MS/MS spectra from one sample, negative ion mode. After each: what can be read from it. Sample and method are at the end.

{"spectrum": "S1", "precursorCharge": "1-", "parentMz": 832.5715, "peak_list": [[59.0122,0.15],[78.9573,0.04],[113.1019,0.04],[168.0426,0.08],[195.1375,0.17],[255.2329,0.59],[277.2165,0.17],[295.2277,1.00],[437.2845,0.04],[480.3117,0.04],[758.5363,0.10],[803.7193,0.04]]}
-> Tentative: PC 34:2;O (C42H80NO9P, [M+CH3COO]-). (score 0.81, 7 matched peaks). Eluted at 2.8 min. CE 32.5.
Peak assignments: 168.0426: C4H11NO4P- | 255.2329: C16H31O2- | 277.2165: C18H29O2- | 295.2277: C18H31O3-

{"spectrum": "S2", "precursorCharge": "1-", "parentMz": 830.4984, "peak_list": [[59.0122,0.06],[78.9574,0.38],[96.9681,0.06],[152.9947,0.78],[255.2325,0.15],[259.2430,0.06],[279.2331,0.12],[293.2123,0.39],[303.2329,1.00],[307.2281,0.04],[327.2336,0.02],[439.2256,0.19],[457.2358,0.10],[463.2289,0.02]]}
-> Likely formula C46H74NO10P ([M-H]-, ion C46H73NO10P-). Likely class: Glycerophospholipids. Eluted at 2.9 min. CE 32.5.
Peak assignments: 152.9947: C3H6O5P- | 255.2325: C16H31O2- | 259.2430: C19H31- | 279.2331: C18H31O2- | 293.2123: C18H29O3- | 303.2329: C20H31O2- | 307.2281: C19H31O3- | 439.2256: C23H36O6P- | 457.2358: C23H38O7P-

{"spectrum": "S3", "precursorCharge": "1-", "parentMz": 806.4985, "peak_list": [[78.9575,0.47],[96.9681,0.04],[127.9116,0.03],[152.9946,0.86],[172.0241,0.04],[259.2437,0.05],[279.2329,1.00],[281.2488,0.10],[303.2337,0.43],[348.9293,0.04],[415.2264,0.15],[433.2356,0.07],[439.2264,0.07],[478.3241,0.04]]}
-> Likely formula C44H74NO10P ([M-H]-, ion C44H73NO10P-). Eluted at 2.9 min. CE 32.5.
Peak assignments: 172.0241: C6H6NO5- | 259.2437: C19H31- | 279.2329: C18H31O2- | 281.2488: C18H33O2- | 415.2264: C28H31O3- | 433.2356: C21H38O7P- | 439.2264: C30H31O3-

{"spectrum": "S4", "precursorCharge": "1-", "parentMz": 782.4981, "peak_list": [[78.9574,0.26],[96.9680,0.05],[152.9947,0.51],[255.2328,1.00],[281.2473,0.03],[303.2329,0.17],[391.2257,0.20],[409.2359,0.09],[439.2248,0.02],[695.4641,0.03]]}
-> Likely formula C42H74NO10P ([M-H]-, ion C42H73NO10P-). Eluted at 2.9 min. CE 32.5.
Peak assignments: 152.9947: C3H6O5P- | 255.2328: C16H31O2- | 303.2329: C20H31O2- | 391.2257: C19H36O6P- | 409.2359: C19H38O7P-

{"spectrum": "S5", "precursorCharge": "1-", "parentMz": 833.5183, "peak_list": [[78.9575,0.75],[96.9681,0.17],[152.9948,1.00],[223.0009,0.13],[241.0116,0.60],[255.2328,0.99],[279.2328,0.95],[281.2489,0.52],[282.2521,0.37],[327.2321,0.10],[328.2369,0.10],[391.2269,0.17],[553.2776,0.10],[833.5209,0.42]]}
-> [M-H]- of PI 16:0_18:2, C43H79O13P (rule-based lipid annotation). Double-bond positions are not determined. Eluted at 2.9 min. CE 32.5.
Peak assignments: 152.9948: C3H6O5P- | 223.0009: C6H8O7P- | 241.0116: C6H10O8P- | 255.2328: C16H31O2- | 279.2328: C18H31O2- | 281.2489: C18H33O2- | 327.2321: C22H31O2- | 391.2269: C26H31O3- | 553.2776: C25H46O11P- | 833.5209: precursor

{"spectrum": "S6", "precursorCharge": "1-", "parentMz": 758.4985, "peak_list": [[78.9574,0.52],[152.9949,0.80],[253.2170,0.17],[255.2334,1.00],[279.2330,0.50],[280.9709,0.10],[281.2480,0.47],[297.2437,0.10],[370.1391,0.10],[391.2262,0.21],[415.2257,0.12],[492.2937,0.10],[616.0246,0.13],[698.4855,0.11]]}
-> Likely formula C40H74NO10P ([M-H]-, ion C40H73NO10P-). Likely class: Glycerophospholipids. Eluted at 3.0 min. CE 32.5.
Peak assignments: 152.9949: C3H6O5P- | 253.2170: C16H29O2- | 255.2334: C16H31O2- | 279.2330: C18H31O2- | 280.9709: C7H6O10P- | 281.2480: C18H33O2- | 297.2437: C18H33O3- | 391.2262: C19H36O6P- | 415.2257: C21H36O6P- | 492.2937: C20H47NO10P-

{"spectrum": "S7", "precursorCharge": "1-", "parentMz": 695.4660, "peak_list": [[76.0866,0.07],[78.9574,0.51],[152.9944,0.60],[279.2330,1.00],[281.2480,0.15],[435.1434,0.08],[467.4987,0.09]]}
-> PA 18:2_18:2, C39H69O8P, [M-H]-; phosphatidic acid by its class-specific fragments. Eluted at 3.0 min. CE 32.5.
Peak assignments: 279.2330: C18H31O2- | 281.2480: C18H33O2-

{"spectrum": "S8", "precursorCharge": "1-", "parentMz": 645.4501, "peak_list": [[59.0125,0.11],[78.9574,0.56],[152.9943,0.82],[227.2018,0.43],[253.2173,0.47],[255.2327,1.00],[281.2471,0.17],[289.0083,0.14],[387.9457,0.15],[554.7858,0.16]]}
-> [M-H]- of PA 32:1, C35H67O8P (rule-based lipid annotation). Eluted at 3.0 min. CE 32.5.
Peak assignments: 227.2018: C14H27O2- | 253.2173: C16H29O2- | 255.2327: C16H31O2-

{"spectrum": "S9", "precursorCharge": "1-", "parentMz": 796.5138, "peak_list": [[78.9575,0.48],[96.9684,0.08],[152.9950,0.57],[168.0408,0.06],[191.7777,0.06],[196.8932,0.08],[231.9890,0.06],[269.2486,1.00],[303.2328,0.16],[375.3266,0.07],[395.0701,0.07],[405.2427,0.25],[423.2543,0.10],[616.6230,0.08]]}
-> Likely formula C43H76NO10P ([M-H]-, ion C43H75NO10P-). Likely class: Glycerophospholipids. Eluted at 3.0 min. CE 32.5.
Peak assignments: 152.9950: C3H6O5P- | 269.2486: C17H33O2- | 303.2328: C20H31O2- | 375.3266: C25H43O2- | 405.2427: C27H33O3- | 423.2543: C27H35O4-

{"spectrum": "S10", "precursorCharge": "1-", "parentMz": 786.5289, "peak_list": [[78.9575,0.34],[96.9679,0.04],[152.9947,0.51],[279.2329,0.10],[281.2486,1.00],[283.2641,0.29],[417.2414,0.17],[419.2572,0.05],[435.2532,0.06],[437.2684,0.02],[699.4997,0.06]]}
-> Lipid: PS 18:1_18:1 (C42H78NO10P, [M-H]-). Eluted at 3.0 min. CE 32.5.
Peak assignments: 152.9947: C3H6O5P- | 279.2329: C18H31O2- | 281.2486: C18H33O2- | 283.2641: C18H35O2- | 417.2414: C21H38O6P- | 419.2572: C21H40O6P-

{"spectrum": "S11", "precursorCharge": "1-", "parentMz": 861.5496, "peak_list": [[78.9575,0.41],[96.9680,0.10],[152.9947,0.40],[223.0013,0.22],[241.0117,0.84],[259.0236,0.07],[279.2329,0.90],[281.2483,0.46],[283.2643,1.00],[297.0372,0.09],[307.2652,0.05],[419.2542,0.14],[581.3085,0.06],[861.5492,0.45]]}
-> Level 3: PI 36:2 | C45H83O13P | [M-H]-. Eluted at 3.0 min. CE 32.5.
Peak assignments: 152.9947: C3H6O5P- | 223.0013: C6H8O7P- | 241.0117: C6H10O8P- | 259.0236: C13H7O6- | 279.2329: C18H31O2- | 281.2483: C18H33O2- | 283.2643: C18H35O2- | 297.0372: C9H14O9P- | 581.3085: C27H50O11P- | 861.5492: precursor

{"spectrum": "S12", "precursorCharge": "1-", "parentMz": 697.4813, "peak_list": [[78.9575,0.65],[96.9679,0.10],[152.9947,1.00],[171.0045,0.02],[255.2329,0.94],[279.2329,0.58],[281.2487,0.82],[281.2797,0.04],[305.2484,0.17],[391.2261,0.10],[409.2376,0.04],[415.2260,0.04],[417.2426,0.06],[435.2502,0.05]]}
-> phosphatidic acid; PA 18:1_18:2; C39H71O8P; [M-H]-. Chain lengths come from the fragments; sn-positions and double-bond positions are open. Eluted at 3.1 min. CE 32.5.
Peak assignments: 152.9947: C3H6O5P- | 255.2329: C16H31O2- | 279.2329: C18H31O2- | 281.2487: C18H33O2- | 305.2484: C20H33O2- | 391.2261: C19H36O6P- | 435.2502: C21H40O7P-

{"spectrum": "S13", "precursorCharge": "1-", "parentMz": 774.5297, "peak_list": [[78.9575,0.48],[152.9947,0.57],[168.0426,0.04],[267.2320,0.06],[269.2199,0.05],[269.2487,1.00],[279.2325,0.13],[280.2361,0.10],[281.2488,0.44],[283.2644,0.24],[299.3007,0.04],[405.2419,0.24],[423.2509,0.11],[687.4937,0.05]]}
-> Likely formula C41H78NO10P ([M-H]-, ion C41H77NO10P-). Likely class: Glycerophospholipids. Eluted at 3.1 min. CE 32.5.
Peak assignments: 168.0426: C4H11NO4P- | 267.2320: C17H31O2- | 269.2487: C17H33O2- | 279.2325: C18H31O2- | 281.2488: C18H33O2- | 283.2644: C18H35O2- | 405.2419: C27H33O3- | 423.2509: C20H40O7P-

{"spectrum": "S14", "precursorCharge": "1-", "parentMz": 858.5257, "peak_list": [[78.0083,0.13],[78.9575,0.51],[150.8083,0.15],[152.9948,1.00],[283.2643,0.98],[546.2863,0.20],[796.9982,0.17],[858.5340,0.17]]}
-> Lipid PS 40:5 (C46H80NO10P, [M+Na-2H]-); chains and positions are not fixed. This ion alone may not settle the call. Eluted at 3.1 min. CE 32.5.
Peak assignments: 283.2643: C18H35O2- | 858.5340: precursor

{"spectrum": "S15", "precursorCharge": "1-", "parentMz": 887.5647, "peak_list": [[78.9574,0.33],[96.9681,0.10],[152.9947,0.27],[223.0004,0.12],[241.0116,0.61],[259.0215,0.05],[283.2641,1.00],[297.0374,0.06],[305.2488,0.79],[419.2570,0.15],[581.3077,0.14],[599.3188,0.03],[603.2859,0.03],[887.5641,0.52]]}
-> phosphatidylinositol; PI 18:0_20:3; C47H85O13P; [M-H]-. Double-bond positions are not determined. Eluted at 3.1 min. CE 32.5.
Peak assignments: 223.0004: C6H8O7P- | 241.0116: C6H10O8P- | 259.0215: C6H12O9P- | 283.2641: C18H35O2- | 297.0374: C9H14O9P- | 305.2488: C20H33O2- | 419.2570: C21H40O6P- | 581.3077: C27H50O11P- | 887.5641: precursor

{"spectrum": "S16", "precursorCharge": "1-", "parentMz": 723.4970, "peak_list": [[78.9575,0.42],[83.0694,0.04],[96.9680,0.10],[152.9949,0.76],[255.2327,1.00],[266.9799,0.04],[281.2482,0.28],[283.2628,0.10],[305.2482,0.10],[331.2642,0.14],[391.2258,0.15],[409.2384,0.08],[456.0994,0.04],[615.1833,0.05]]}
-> Level 3: PA 38:4 | C41H73O8P | [M-H]-. Eluted at 3.1 min. CE 32.5.
Peak assignments: 152.9949: C3H6O5P- | 255.2327: C16H31O2- | 281.2482: C18H33O2- | 305.2482: C20H33O2- | 331.2642: C22H35O2- | 391.2258: C19H36O6P-

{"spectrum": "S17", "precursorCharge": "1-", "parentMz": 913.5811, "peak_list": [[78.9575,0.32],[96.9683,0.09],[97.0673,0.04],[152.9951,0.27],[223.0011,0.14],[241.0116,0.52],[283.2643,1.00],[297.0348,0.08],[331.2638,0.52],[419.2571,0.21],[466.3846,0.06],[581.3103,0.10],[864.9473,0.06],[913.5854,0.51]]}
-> phosphatidylinositol; PI 18:0_22:4; C49H87O13P; [M-H]-. Eluted at 3.1 min. CE 32.5.
Peak assignments: 152.9951: C3H6O5P- | 223.0011: C6H8O7P- | 241.0116: C6H10O8P- | 283.2643: C18H35O2- | 331.2638: C22H35O2- | 419.2571: C21H40O6P- | 581.3103: C27H50O11P- | 913.5854: precursor

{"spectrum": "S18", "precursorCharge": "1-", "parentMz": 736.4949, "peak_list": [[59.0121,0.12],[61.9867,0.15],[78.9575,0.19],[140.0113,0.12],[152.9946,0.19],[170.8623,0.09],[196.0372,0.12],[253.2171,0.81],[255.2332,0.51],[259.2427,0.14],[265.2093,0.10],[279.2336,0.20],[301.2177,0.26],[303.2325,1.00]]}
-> Head-group and chain ions give phosphatidylethanolamine: PE 16:1_20:4, C41H72NO8P, [M-H]-. Eluted at 3.1 min. CE 32.5.
Peak assignments: 140.0113: C2H7NO4P- | 196.0372: C5H11NO5P- | 253.2171: C16H29O2- | 255.2332: C16H31O2- | 259.2427: C19H31- | 279.2336: C18H31O2- | 301.2177: C20H29O2- | 303.2325: C20H31O2-

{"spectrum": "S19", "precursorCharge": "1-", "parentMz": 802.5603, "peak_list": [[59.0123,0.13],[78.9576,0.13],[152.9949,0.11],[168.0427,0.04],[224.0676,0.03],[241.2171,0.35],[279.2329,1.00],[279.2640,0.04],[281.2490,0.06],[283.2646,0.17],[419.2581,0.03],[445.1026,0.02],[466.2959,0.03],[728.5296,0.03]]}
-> The ion is C43H81NO10P-. Likely class: Glycerophospholipids. Eluted at 3.1 min. CE 32.5.
Peak assignments: 152.9949: C3H6O5P- | 168.0427: C4H11NO4P- | 241.2171: C15H29O2- | 279.2329: C18H31O2- | 281.2490: C18H33O2- | 283.2646: C18H35O2-

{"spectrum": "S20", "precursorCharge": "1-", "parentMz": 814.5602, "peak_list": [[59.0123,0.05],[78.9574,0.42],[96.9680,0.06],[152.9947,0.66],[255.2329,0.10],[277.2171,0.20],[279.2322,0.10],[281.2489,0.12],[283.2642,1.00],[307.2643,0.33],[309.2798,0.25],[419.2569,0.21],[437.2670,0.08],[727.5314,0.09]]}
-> [M-H]- of PS 38:2, C44H82NO10P (rule-based lipid annotation). Eluted at 3.2 min. CE 32.5.
Peak assignments: 152.9947: C3H6O5P- | 255.2329: C16H31O2- | 277.2171: C18H29O2- | 279.2322: C18H31O2- | 281.2489: C18H33O2- | 283.2642: C18H35O2- | 307.2643: C20H35O2- | 309.2798: C20H37O2- | 419.2569: C21H40O6P- | 437.2670: C21H42O7P-

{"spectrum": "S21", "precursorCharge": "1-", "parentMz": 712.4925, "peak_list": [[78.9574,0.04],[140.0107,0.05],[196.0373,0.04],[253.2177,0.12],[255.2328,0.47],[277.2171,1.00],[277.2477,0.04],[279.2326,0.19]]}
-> PE 16:0_18:3, C39H72NO8P, [M-H]-; phosphatidylethanolamine by its class-specific fragments. Double-bond positions are not determined. Eluted at 3.2 min. CE 32.5.
Peak assignments: 140.0107: C2H7NO4P- | 196.0373: C5H11NO5P- | 253.2177: C16H29O2- | 255.2328: C16H31O2- | 277.2171: C18H29O2- | 279.2326: C18H31O2-

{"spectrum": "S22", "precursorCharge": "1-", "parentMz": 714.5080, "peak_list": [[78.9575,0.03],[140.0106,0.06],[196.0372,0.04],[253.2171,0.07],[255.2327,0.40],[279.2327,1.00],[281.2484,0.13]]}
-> Level 3: PE 16:0_18:2 | C39H74NO8P | [M-H]-. Eluted at 3.2 min. CE 32.5.
Peak assignments: 253.2171: C16H29O2- | 255.2327: C16H31O2- | 279.2327: C18H31O2- | 281.2484: C18H33O2-

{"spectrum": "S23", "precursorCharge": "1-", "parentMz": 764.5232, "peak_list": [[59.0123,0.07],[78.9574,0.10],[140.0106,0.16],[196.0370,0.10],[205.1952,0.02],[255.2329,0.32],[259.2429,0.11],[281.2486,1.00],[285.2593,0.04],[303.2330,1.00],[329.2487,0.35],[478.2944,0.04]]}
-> Head-group and chain ions give phosphatidylethanolamine: PE 18:1_20:4, C43H76NO8P, [M-H]-. Eluted at 3.2 min. CE 32.5.
Peak assignments: 140.0106: C6H4O4-• | 196.0370: C5H11NO5P- | 255.2329: C16H31O2- | 259.2429: C19H31- | 281.2486: C18H33O2- | 303.2330: C20H31O2- | 329.2487: C22H33O2- | 478.2944: C23H45NO7P-

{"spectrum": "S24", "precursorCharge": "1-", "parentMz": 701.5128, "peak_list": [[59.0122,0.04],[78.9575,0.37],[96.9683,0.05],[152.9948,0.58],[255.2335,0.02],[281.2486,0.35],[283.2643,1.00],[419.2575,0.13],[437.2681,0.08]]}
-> Lipid: PA 18:0_18:1 (C39H75O8P, [M-H]-). Chain lengths come from the fragments; sn-positions and double-bond positions are open. Eluted at 3.2 min. CE 32.5.
Peak assignments: 152.9948: C3H6O5P- | 281.2486: C18H33O2- | 283.2643: C18H35O2- | 419.2575: C21H40O6P- | 437.2681: C21H42O7P-

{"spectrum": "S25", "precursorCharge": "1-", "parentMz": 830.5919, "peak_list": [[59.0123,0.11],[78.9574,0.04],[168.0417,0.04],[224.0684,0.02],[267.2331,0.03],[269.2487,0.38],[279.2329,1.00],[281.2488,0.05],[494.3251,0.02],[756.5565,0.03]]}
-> Likely formula C43H82NO8P ([M+CH3COO]-, ion C45H85NO10P-). Eluted at 3.2 min. CE 32.5.
Peak assignments: 269.2487: C17H33O2- | 279.2329: C18H31O2- | 281.2488: C18H33O2-

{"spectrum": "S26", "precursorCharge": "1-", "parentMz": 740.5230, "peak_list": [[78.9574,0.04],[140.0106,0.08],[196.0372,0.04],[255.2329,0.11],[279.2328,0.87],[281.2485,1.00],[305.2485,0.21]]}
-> Head-group and chain ions give phosphatidylethanolamine: PE 18:1_18:2, C41H76NO8P, [M-H]-. Eluted at 3.2 min. CE 32.5.
Peak assignments: 196.0372: C5H11NO5P- | 255.2329: C16H31O2- | 279.2328: C18H31O2- | 281.2485: C18H33O2- | 305.2485: C20H33O2-

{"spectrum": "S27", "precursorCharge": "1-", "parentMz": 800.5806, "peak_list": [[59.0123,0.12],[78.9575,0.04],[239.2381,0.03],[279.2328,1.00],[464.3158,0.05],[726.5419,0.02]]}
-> Likely formula C42H80NO7P ([M+CH3COO]-, ion C44H83NO9P-). Eluted at 3.2 min. CE 32.5.
Peak assignments: 279.2328: C18H31O2-

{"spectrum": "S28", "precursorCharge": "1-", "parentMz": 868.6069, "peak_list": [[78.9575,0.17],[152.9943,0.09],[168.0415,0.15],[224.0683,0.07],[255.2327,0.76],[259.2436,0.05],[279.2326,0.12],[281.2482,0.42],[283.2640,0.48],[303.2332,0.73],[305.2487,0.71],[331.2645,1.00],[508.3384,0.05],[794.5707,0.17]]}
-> Level 3: PC 38:4 | C46H84NO8P | [M+CH3COO]-. Only the total of carbons and double bonds is known. Eluted at 3.3 min. CE 32.5.
Peak assignments: 224.0683: C7H15NO5P- | 255.2327: C16H31O2- | 259.2436: C19H31- | 279.2326: C18H31O2- | 281.2482: C18H33O2- | 283.2640: C18H35O2- | 303.2332: C20H31O2- | 305.2487: C20H33O2- | 331.2645: C22H35O2- | 794.5707: C45H81NO8P- (C3H6O2 lost)

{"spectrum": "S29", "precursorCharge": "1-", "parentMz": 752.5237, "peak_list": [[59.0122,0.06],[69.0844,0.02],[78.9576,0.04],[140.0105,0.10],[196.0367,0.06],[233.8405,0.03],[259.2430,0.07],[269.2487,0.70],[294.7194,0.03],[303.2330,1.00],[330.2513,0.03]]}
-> Lipid: PE 17:0_20:4 (C42H76NO8P, [M-H]-). Eluted at 3.3 min. CE 32.5.
Peak assignments: 259.2430: C19H31- | 269.2487: C17H33O2- | 303.2330: C20H31O2-

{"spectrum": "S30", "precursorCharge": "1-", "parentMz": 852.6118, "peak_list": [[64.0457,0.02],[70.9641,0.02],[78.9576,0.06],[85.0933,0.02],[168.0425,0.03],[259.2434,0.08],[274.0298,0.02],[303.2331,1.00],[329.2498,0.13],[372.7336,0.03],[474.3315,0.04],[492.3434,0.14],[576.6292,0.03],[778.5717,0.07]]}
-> Likely formula C46H84NO7P ([M+CH3COO]-, ion C48H87NO9P-). Likely class: Glycerophospholipids. Eluted at 3.3 min. CE 32.5.
Peak assignments: 259.2434: C19H31- | 303.2331: C20H31O2-

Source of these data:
Sample origin: Homo sapiens
Acquired on: Thermo Q Exactive Orbitrap
Study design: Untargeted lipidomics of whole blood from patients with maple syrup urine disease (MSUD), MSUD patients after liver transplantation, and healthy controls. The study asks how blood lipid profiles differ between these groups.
Clinical group: maple syrup urine disease
Method: reversed-phase C18, negative mode
Material: whole blood
Extract: methanol
Sample metadata: chromatography: Reversed phase; Phenomenex Kinetex C18 (30 x 2.1mm,1.7um)
Dataset: Untargeted lipidomics characterization of blood samples from patients with maple syrup urine disease (MSUD) in comparison to healthy controls
